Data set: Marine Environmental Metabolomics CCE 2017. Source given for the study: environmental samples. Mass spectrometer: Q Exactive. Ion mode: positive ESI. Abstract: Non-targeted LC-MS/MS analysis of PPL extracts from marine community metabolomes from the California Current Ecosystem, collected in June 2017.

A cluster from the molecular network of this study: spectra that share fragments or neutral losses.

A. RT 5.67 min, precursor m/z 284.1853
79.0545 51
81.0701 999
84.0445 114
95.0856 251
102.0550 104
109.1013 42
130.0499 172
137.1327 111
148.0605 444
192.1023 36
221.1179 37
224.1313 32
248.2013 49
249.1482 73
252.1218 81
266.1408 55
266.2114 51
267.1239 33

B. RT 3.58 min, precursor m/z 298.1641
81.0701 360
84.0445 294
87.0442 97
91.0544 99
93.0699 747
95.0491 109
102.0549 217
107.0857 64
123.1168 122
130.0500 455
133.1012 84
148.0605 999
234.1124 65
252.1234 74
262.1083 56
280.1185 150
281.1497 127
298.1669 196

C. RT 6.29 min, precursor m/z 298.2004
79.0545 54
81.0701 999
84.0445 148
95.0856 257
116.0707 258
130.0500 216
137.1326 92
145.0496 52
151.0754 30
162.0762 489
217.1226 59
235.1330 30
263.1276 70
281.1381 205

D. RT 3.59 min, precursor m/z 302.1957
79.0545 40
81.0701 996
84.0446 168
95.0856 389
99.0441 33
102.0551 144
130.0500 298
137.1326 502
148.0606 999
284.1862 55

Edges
C - A: 14.0152 (+CH2)
D - A: 18.0104 (+H2O)
B - A: 13.9789 (+O -H2)

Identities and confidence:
A: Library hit: N-geranyl-L-glutamic acid; C15H26NO4; [M]+; CC(C)=CCCC(C)=CC[NH2+]C(CCC(=O)O)C(=O)O. Compound class: Organic acids and derivatives / Carboxylic acids and derivatives.
C: Likely formula C16H27NO4 ([M+H]+, ion C16H28NO4+).
D: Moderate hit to Glu-C10:0, CCCCCCCCCC(=O)NC(CCC(=O)O)C(=O)O; C15H27NO5 as [M+H]+. The formula is firmer than the structure.
B: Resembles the [M+H]+ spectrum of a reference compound (CC(=CCNC(CCC(=O)O)C(=O)O)CCC=C(C)C(=O)O, m/z 314.1598); the precursor differs by -O. Likely C15H23NO5, observed as [M+H]+. The link is tentative.
